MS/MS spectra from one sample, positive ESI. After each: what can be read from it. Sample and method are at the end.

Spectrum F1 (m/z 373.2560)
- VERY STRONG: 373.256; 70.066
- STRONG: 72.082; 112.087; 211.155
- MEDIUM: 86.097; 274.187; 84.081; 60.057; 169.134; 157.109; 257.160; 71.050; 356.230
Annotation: Likely formula C16H32N6O4 ([M+H]+, ion C16H33N6O4+). (p = 0.97). Energy setting: 27.5.
Candidates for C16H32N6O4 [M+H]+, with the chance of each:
- Arg-Val-Val, CC(C)C(NC(=O)C(NC(=O)C(N)CCCN=C(N)N)C(C)C)C(=O)O, p=50%
- not listed, p=50%
Peaks:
- 70.066 C4H8N+
- 71.050 C4H7O+
- 72.082 C4H10N+
- 84.081 C5H10N+
- 86.097 C5H12N+
- 112.087 C5H10N3+
- 157.109 C6H13N4O+
- 169.134 C9H17N2O+
- 211.155 C10H19N4O+
- 257.160 C11H21N4O3+
- 274.187 C11H24N5O3+
- 356.230 C16H30N5O4+
- 373.256 C16H33N6O4+ precursor

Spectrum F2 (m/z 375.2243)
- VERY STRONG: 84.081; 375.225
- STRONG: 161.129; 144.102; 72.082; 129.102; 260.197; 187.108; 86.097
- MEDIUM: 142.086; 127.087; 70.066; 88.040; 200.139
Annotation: Likely formula C16H30N4O6 ([M+H]+, ion C16H31N4O6+). Class: Polypeptides. (p = 1.00). Energy setting: 27.5.
Peaks:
- 70.066 C4H8N+
- 72.082 C4H10N+
- 84.081 C5H10N+
- 86.097 C5H12N+
- 88.040 C3H6NO2+
- 127.087 C6H11N2O+
- 129.102 C6H13N2O+
- 142.086 C7H12NO2+
- 144.102 C7H14NO2+
- 161.129 C7H17N2O2+
- 187.108 C8H15N2O3+
- 200.139 C9H18N3O2+
- 260.197 C12H26N3O3+
- 375.225 C16H31N4O6+ precursor

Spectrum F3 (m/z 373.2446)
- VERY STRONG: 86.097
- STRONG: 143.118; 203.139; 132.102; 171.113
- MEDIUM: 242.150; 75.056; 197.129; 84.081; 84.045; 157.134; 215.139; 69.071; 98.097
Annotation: Likely formula C17H32N4O5 ([M+H]+, ion C17H33N4O5+). (p = 0.94). Energy setting: 27.5.
Peaks:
- 69.071 C5H9+
- 75.056 C2H7N2O+
- 84.045 C4H6NO+
- 84.081 C5H10N+
- 86.097 C5H12N+
- 98.097 C6H12N+
- 132.102 C6H14NO2+
- 143.118 C7H15N2O+
- 157.134 C8H17N2O+
- 171.113 C8H15N2O2+
- 197.129 C10H17N2O2+
- 203.139 C9H19N2O3+
- 215.139 C10H19N2O3+
- 242.150 C11H20N3O3+

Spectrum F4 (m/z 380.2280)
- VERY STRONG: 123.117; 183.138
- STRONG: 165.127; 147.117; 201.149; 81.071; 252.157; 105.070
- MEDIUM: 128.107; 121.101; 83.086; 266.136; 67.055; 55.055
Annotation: Likely formula C17H30O8 ([M+NH4]+, ion C17H34NO8+). Class: Fatty Acyls. (p = 0.96). Energy setting: 27.5.
Candidates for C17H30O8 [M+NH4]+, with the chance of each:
- CC(CCCCCC1CCC(=O)O1)OC1OC(CO)C(O)C(O)C1O (in silico), p=6%
- CCC(CCCC1CC1CC(=O)O)OC1OC(CO)C(O)C(O)C1O, p=4%
- not listed, p=90%
Peaks:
- 55.055 C4H7+
- 67.055 C5H7+
- 81.071 C6H9+
- 83.086 C6H11+
- 105.070 C8H9+
- 121.101 C9H13+
- 123.117 C9H15+
- 147.117 C11H15+
- 165.127 C11H17O+
- 183.138 C11H19O2+
- 201.149 C11H21O3+

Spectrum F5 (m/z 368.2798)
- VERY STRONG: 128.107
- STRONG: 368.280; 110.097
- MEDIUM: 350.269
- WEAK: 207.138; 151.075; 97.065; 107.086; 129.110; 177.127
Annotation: The ion is C21H38NO4+. (p = 0.99). Energy setting: 27.5.
Peaks:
- 110.097 C7H12N+
- 128.107 C7H14NO+
- 350.269 C21H36NO3+
- 368.280 C21H38NO4+ precursor

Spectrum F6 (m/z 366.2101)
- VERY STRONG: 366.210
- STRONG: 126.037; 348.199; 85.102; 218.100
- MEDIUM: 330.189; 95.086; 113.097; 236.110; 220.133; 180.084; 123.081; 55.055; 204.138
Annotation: The ion is C20H32NO3S+. (p = 0.90). Energy setting: 27.5.
Peaks:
- 55.055 C4H7+
- 85.102 C6H13+
- 95.086 C7H11+
- 113.097 C7H13O+
- 123.081 C8H11O+
- 126.037 C6H8NS+
- 180.084 C10H14NS+
- 204.138 C13H18NO+
- 218.100 C13H16NS+
- 220.133 C13H18NO2+
- 236.110 C13H18NOS+
- 330.189 C20H28NOS+
- 348.199 C20H30NO2S+
- 366.210 C20H32NO3S+ precursor

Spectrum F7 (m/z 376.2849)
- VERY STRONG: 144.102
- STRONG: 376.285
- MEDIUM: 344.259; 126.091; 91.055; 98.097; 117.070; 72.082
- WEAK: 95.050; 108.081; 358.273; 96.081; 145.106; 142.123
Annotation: The ion is C23H38NO3+. (p = 0.99). Energy setting: 27.5.
Peaks:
- 72.082 C4H10N+
- 91.055 C7H7+
- 98.097 C6H12N+
- 117.070 C9H9+
- 126.091 C7H12NO+
- 144.102 C7H14NO2+
- 344.259 C22H34NO2+
- 376.285 C23H38NO3+ precursor

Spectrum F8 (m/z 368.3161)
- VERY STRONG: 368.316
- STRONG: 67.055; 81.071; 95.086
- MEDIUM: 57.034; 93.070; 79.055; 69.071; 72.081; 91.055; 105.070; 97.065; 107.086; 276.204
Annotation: The ion is C22H42NO3+. (p = 0.97). Energy setting: 27.5.
Peaks:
- 57.034 C3H5O+
- 67.055 C5H7+
- 69.071 C5H9+
- 72.081 C4H10N+
- 79.055 C6H7+
- 81.071 C6H9+
- 91.055 C7H7+
- 93.070 C7H9+
- 95.086 C7H11+
- 97.065 C6H9O+
- 105.070 C8H9+
- 107.086 C8H11+
- 368.316 C22H42NO3+ precursor

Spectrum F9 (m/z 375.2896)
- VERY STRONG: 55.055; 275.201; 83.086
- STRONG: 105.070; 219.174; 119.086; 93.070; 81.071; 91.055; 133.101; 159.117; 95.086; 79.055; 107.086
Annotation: The ion is C24H39O3+. (p = 0.99). Energy setting: 27.5.
Peaks:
- 55.055 C4H7+
- 79.055 C6H7+
- 81.071 C6H9+
- 83.086 C6H11+
- 91.055 C7H7+
- 93.070 C7H9+
- 95.086 C7H11+
- 105.070 C8H9+
- 107.086 C8H11+
- 119.086 C9H11+
- 133.101 C10H13+
- 159.117 C12H15+
- 219.174 C15H23O+
- 275.201 C18H27O2+

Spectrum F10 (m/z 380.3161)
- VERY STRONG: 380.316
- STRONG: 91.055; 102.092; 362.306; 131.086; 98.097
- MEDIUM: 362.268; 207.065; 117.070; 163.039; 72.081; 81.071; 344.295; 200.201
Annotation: Likely formula C23H41NO3 ([M+H]+, ion C23H42NO3+). (p = 0.79). Energy setting: 27.5.
Peaks:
- 72.081 C4H10N+
- 81.071 C6H9+
- 91.055 C7H7+
- 98.097 C6H12N+
- 102.092 C5H12NO+
- 117.070 C9H9+
- 131.086 C10H11+
- 200.201 C12H26NO+
- 344.295 C23H38NO+
- 362.306 C23H40NO2+
- 380.316 C23H42NO3+ precursor

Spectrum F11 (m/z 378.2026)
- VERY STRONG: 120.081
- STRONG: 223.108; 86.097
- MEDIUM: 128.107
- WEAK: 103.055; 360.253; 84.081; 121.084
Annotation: Likely formula C19H27N3O5 ([M+H]+, ion C19H28N3O5+). Class: Polypeptides. (p = 1.00). Energy setting: 27.5.
Candidates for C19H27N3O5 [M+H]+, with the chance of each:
- CC(=O)NC(CC(C)C)C(=O)NC(Cc1ccccc1)C(=O)NCC(=O)O, p=9%
- CCC(C)C(NC(C)=O)C(=O)NC(Cc1ccccc1)C(=O)NCC(=O)O (in silico), p=3%
- not listed, p=88%
Peaks:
- 86.097 C5H12N+
- 120.081 C8H10N+
- 128.107 C7H14NO+
- 223.108 C11H15N2O3+

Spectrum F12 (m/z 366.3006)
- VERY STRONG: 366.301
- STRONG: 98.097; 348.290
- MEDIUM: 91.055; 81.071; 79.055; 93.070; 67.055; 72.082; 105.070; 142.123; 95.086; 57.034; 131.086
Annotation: Likely formula C22H39NO3 ([M+H]+, ion C22H40NO3+). (p = 0.94). Energy setting: 27.5.
Candidates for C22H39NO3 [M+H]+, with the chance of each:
- CCCCCC(O)C=CC1C(O)CC2OC(CCCCCN(C)C)=CC21, p=34%
- CCCCCC(O)C=CC1C(O)CC2CC(=CCOCCN(C)C)CC21, p=6%
- not listed, p=60%
Peaks:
- 57.034 C3H5O+
- 67.055 C5H7+
- 72.082 C4H10N+
- 79.055 C6H7+
- 81.071 C6H9+
- 91.055 C7H7+
- 93.070 C7H9+
- 95.086 C7H11+
- 98.097 C6H12N+
- 105.070 C8H9+
- 131.086 C10H11+
- 142.123 C8H16NO+
- 348.290 C22H38NO2+
- 366.301 C22H40NO3+ precursor

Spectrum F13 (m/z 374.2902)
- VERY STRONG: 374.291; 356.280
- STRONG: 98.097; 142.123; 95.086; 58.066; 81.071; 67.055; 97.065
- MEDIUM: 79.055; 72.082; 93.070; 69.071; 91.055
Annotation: Likely formula C20H39NO5 ([M+H]+, ion C20H40NO5+). (p = 0.93). Energy setting: 27.5.
Candidates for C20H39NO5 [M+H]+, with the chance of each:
- CC1CC(C)C(=O)OCC(C)(O)C(O)C(C)N(C)CC(C)CC(C)(O)C1, p=7%
- CCC1OC(=O)C(C)CC(C)CC(C)(O)CCCN(C)C(C)C(O)C1O, p=5%
- not listed, p=88%
Peaks:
- 58.066 C3H8N+
- 67.055 C5H7+
- 69.071 C5H9+
- 72.082 C4H10N+
- 79.055 C6H7+
- 81.071 C6H9+
- 91.055 C7H7+
- 93.070 C7H9+
- 95.086 C7H11+
- 97.065 C6H9O+
- 98.097 C6H12N+
- 142.123 C8H16NO+
- 356.280 C20H38NO4+
- 374.291 C20H40NO5+ precursor

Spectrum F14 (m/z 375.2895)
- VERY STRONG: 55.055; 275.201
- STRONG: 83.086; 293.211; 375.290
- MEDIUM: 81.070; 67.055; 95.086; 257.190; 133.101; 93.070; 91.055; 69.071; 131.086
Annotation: The ion is C24H39O3+. (p = 0.99). Energy setting: 27.5.
Peaks:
- 55.055 C4H7+
- 67.055 C5H7+
- 69.071 C5H9+
- 81.070 C6H9+
- 83.086 C6H11+
- 91.055 C7H7+
- 93.070 C7H9+
- 95.086 C7H11+
- 131.086 C10H11+
- 133.101 C10H13+
- 257.190 C18H25O+
- 275.201 C18H27O2+
- 293.211 C18H29O3+
- 375.290 C24H39O3+ precursor

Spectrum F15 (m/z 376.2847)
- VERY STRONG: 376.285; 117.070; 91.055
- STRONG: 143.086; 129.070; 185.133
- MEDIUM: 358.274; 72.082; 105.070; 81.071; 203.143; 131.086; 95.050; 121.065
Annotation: The ion is C23H38NO3+. (p = 1.00). Energy setting: 27.5.
Peaks:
- 72.082 C4H10N+
- 81.071 C6H9+
- 91.055 C7H7+
- 95.050 C6H7O+
- 105.070 C8H9+
- 117.070 C9H9+
- 121.065 C8H9O+
- 129.070 C10H9+
- 131.086 C10H11+
- 143.086 C11H11+
- 185.133 C14H17+
- 203.143 C14H19O+
- 358.274 C23H36NO2+
- 376.285 C23H38NO3+ precursor

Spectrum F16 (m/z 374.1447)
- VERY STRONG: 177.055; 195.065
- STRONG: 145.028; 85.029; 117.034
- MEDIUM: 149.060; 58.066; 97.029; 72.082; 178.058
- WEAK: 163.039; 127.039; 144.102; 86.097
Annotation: The ion is C16H24NO9+. Class: Organooxygen compounds. (p = 1.00). Energy setting: 27.5.
Peaks:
- 85.029 C4H5O2+
- 97.029 C5H5O2+
- 117.034 C8H5O+
- 145.028 C9H5O2+
- 149.060 C9H9O2+
- 177.055 C10H9O3+
- 195.065 C10H11O4+

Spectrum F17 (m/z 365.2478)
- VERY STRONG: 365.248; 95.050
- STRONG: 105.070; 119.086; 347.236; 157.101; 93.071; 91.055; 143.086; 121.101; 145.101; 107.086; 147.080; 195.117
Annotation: The ion is C25H33O2+. (p = 1.00). Energy setting: 27.5.
Peaks:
- 91.055 C7H7+
- 93.071 C7H9+
- 95.050 C6H7O+
- 105.070 C8H9+
- 107.086 C8H11+
- 119.086 C9H11+
- 121.101 C9H13+
- 143.086 C11H11+
- 145.101 C11H13+
- 147.080 C10H11O+
- 157.101 C12H13+
- 195.117 C15H15+
- 347.236 C25H31O+
- 365.248 C25H33O2+ precursor

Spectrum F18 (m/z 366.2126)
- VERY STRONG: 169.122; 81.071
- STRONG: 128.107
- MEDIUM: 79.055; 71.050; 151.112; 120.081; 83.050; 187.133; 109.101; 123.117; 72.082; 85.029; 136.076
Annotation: Likely formula C16H28O8 ([M+NH4]+, ion C16H32NO8+). (p = 0.96). Energy setting: 27.5.
Peaks:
- 71.050 C4H7O+
- 79.055 C6H7+
- 81.071 C6H9+
- 83.050 C5H7O+
- 85.029 C4H5O2+
- 109.101 C8H13+
- 123.117 C9H15+
- 151.112 C10H15O+
- 169.122 C10H17O2+
- 187.133 C10H19O3+

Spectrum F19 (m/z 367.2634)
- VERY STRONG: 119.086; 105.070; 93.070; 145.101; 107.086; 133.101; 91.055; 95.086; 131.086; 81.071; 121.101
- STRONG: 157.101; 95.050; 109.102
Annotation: The ion is C25H35O2+. Class: Prenol lipids. (p = 0.99). Energy setting: 27.5.
Candidates, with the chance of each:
- CC(C=O)=CC=CC=C(C)C=CC=C(C)C=CC1C(C)=CC(O)CC1(C)C as [M+H]+, p=19%
- CC(C=O)=CC=CC=C(C)C=CC=C(C)C=CC1(O)C(C)(C)CCCC1(C)O as [M+H-H2O]+, p=8%
- not listed, p=73%
Peaks:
- 81.071 C6H9+
- 91.055 C7H7+
- 93.070 C7H9+
- 95.050 C6H7O+
- 95.086 C7H11+
- 105.070 C8H9+
- 107.086 C8H11+
- 109.102 C8H13+
- 119.086 C9H11+
- 121.101 C9H13+
- 131.086 C10H11+
- 133.101 C10H13+
- 145.101 C11H13+
- 157.101 C12H13+

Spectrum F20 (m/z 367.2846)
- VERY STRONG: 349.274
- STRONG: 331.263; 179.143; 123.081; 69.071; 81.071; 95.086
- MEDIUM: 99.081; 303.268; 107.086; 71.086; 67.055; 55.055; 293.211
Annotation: Likely formula C22H38O4 ([M+H]+, ion C22H39O4+). (p = 0.92). Energy setting: 27.5.
Peaks:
- 55.055 C4H7+
- 67.055 C5H7+
- 69.071 C5H9+
- 71.086 C5H11+
- 81.071 C6H9+
- 95.086 C7H11+
- 99.081 C6H11O+
- 107.086 C8H11+
- 123.081 C8H11O+
- 179.143 C12H19O+
- 293.211 C18H29O3+
- 303.268 C21H35O+
- 331.263 C22H35O2+
- 349.274 C22H37O3+

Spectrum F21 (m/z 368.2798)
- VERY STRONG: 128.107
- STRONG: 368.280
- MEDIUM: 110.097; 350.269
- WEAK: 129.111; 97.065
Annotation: The ion is C21H38NO4+. (p = 0.99). Energy setting: 27.5.
Peaks:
- 110.097 C7H12N+
- 128.107 C7H14NO+
- 350.269 C21H36NO3+
- 368.280 C21H38NO4+ precursor

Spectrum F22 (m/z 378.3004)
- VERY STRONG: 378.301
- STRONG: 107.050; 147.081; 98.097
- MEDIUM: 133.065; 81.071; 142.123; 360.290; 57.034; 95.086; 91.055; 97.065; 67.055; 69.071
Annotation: The ion is C23H40NO3+. (p = 1.00). Energy setting: 27.5.
Peaks:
- 57.034 C3H5O+
- 67.055 C5H7+
- 69.071 C5H9+
- 81.071 C6H9+
- 91.055 C7H7+
- 95.086 C7H11+
- 97.065 C6H9O+
- 98.097 C6H12N+
- 107.050 C7H7O+
- 133.065 C9H9O+
- 142.123 C8H16NO+
- 147.081 C10H11O+
- 360.290 C23H38NO2+
- 378.301 C23H40NO3+ precursor

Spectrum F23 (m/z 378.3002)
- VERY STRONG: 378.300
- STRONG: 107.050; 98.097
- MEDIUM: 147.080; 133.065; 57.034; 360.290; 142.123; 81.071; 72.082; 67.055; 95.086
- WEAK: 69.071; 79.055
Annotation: The ion is C23H40NO3+. (p = 1.00). Energy setting: 27.5.
Peaks:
- 57.034 C3H5O+
- 67.055 C5H7+
- 69.071 C5H9+
- 72.082 C4H10N+
- 79.055 C6H7+
- 81.071 C6H9+
- 95.086 C7H11+
- 98.097 C6H12N+
- 107.050 C7H7O+
- 133.065 C9H9O+
- 142.123 C8H16NO+
- 147.080 C10H11O+
- 360.290 C23H38NO2+
- 378.300 C23H40NO3+ precursor

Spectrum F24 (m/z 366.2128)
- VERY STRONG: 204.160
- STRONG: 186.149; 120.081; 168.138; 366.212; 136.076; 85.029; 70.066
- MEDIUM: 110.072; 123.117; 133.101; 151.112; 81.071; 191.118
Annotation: Likely formula C16H31NO8 ([M+H]+, ion C16H32NO8+). Class: Fatty Acyls. (p = 0.99). Energy setting: 27.5.
Peaks:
- 70.066 C4H8N+
- 81.071 C6H9+
- 85.029 C4H5O2+
- 120.081 C8H10N+
- 123.117 C9H15+
- 133.101 C10H13+
- 136.076 C8H10NO+
- 151.112 C10H15O+
- 168.138 C10H18NO+
- 186.149 C10H20NO2+
- 204.160 C10H22NO3+
- 366.212 C16H32NO8+ precursor

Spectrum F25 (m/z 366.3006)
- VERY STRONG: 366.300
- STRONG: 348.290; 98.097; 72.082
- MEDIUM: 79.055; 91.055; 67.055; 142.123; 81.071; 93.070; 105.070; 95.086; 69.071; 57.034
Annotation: Likely formula C22H39NO3 ([M+H]+, ion C22H40NO3+). (p = 0.94). Energy setting: 27.5.
Candidates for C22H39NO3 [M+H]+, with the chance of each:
- CCCCCC(O)C=CC1C(O)CC2OC(CCCCCN(C)C)=CC21, p=34%
- CCCCCC(O)C=CC1C(O)CC2CC(=CCOCCN(C)C)CC21, p=6%
- not listed, p=60%
Peaks:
- 57.034 C3H5O+
- 67.055 C5H7+
- 69.071 C5H9+
- 72.082 C4H10N+
- 79.055 C6H7+
- 81.071 C6H9+
- 91.055 C7H7+
- 93.070 C7H9+
- 95.086 C7H11+
- 98.097 C6H12N+
- 105.070 C8H9+
- 142.123 C8H16NO+
- 348.290 C22H38NO2+
- 366.300 C22H40NO3+ precursor

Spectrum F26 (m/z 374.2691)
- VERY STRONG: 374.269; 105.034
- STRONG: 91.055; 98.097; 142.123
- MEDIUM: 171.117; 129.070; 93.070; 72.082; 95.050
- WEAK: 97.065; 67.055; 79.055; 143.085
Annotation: Likely formula C23H35NO3 ([M+H]+, ion C23H36NO3+). (p = 0.84). Energy setting: 27.5.
Peaks:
- 67.055 C5H7+
- 72.082 C4H10N+
- 91.055 C7H7+
- 93.070 C7H9+
- 95.050 C6H7O+
- 97.065 C6H9O+
- 98.097 C6H12N+
- 105.034 C7H5O+
- 129.070 C10H9+
- 142.123 C8H16NO+
- 171.117 C13H15+
- 374.269 C23H36NO3+ precursor

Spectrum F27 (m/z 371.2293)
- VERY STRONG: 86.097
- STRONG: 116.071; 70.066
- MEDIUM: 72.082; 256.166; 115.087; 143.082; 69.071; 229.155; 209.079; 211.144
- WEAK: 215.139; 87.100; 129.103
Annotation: The ion is C17H31N4O5+. (p = 0.99). Energy setting: 27.5.
Peaks:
- 69.071 C5H9+
- 70.066 C4H8N+
- 72.082 C4H10N+
- 86.097 C5H12N+
- 115.087 C5H11N2O+
- 116.071 C5H10NO2+
- 143.082 C6H11N2O2+
- 211.144 C11H19N2O2+
- 229.155 C11H21N2O3+
- 256.166 C12H22N3O3+

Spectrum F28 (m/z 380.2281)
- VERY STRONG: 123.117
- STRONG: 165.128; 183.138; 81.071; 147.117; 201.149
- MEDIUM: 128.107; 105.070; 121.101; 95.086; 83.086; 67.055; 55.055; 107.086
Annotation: Likely formula C17H30O8 ([M+NH4]+, ion C17H34NO8+). Class: Fatty Acyls. (p = 0.97). Energy setting: 27.5.
Candidates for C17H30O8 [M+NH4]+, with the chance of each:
- CC(CCCCCC1CCC(=O)O1)OC1OC(CO)C(O)C(O)C1O (in silico), p=6%
- CCC(CCCC1CC1CC(=O)O)OC1OC(CO)C(O)C(O)C1O, p=4%
- not listed, p=90%
Peaks:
- 55.055 C4H7+
- 67.055 C5H7+
- 81.071 C6H9+
- 83.086 C6H11+
- 95.086 C7H11+
- 105.070 C8H9+
- 107.086 C8H11+
- 121.101 C9H13+
- 123.117 C9H15+
- 147.117 C11H15+
- 165.128 C11H17O+
- 183.138 C11H19O2+
- 201.149 C11H21O3+

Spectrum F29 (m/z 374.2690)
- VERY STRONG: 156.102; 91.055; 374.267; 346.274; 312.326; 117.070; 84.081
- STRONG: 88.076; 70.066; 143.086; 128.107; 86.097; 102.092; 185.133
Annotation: The ion is C23H36NO3+. (p = 0.94). Energy setting: 27.5.
Peaks:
- 70.066 C4H8N+
- 84.081 C5H10N+
- 86.097 C5H12N+
- 88.076 C4H10NO+
- 91.055 C7H7+
- 102.092 C5H12NO+
- 117.070 C9H9+
- 128.107 C7H14NO+
- 143.086 C11H11+
- 156.102 C8H14NO2+
- 185.133 C14H17+
- 346.274 C22H36NO2+
- 374.267 C23H36NO3+ precursor

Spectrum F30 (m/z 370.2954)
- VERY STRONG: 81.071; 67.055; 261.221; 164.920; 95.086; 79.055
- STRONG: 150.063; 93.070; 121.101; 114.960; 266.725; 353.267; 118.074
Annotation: The ion is C21H40NO4+. (p = 0.98). Energy setting: 27.5.
Peaks:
- 67.055 C5H7+
- 79.055 C6H7+
- 81.071 C6H9+
- 93.070 C7H9+
- 95.086 C7H11+
- 121.101 C9H13+
- 261.221 C18H29O+

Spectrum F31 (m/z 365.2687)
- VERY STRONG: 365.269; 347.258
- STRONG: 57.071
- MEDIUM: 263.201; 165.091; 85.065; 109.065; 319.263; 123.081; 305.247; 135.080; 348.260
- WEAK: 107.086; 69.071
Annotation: Likely formula C22H36O4 ([M+H]+, ion C22H37O4+). (p = 0.97). Energy setting: 27.5.
Peaks:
- 57.071 C4H9+
- 69.071 C5H9+
- 85.065 C5H9O+
- 107.086 C8H11+
- 109.065 C7H9O+
- 123.081 C8H11O+
- 135.080 C9H11O+
- 165.091 C10H13O2+
- 263.201 C17H27O2+
- 319.263 C21H35O2+
- 347.258 C22H35O3+
- 365.269 C22H37O4+ precursor

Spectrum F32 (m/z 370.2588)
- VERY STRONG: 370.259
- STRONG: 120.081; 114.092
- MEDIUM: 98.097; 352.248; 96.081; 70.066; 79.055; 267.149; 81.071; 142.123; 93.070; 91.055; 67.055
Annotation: Likely formula C20H35NO5 ([M+H]+, ion C20H36NO5+). (p = 0.84). Energy setting: 27.5.
Peaks:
- 67.055 C5H7+
- 70.066 C4H8N+
- 79.055 C6H7+
- 81.071 C6H9+
- 91.055 C7H7+
- 93.070 C7H9+
- 96.081 C6H10N+
- 98.097 C6H12N+
- 114.092 C6H12NO+
- 120.081 C8H10N+
- 142.123 C8H16NO+
- 352.248 C20H34NO4+
- 370.259 C20H36NO5+ precursor

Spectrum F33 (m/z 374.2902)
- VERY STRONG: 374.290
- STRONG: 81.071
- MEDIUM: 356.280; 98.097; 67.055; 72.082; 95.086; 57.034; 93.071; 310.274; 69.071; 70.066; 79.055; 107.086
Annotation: Likely formula C20H39NO5 ([M+H]+, ion C20H40NO5+). (p = 0.93). Energy setting: 27.5.
Candidates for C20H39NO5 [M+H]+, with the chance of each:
- CC1CC(C)C(=O)OCC(C)(O)C(O)C(C)N(C)CC(C)CC(C)(O)C1, p=7%
- CCC1OC(=O)C(C)CC(C)CC(C)(O)CCCN(C)C(C)C(O)C1O, p=5%
- not listed, p=88%
Peaks:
- 57.034 C3H5O+
- 67.055 C5H7+
- 69.071 C5H9+
- 70.066 C4H8N+
- 72.082 C4H10N+
- 79.055 C6H7+
- 81.071 C6H9+
- 93.071 C7H9+
- 95.086 C7H11+
- 98.097 C6H12N+
- 107.086 C8H11+
- 310.274 C19H36NO2+
- 356.280 C20H38NO4+
- 374.290 C20H40NO5+ precursor

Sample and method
Organism listed for the study: Pinellia ternata
Mass spectrometer: Q Exactive
Dataset: Reference metabolome of Pinellia ternata, several tissues, redundant spectra removed
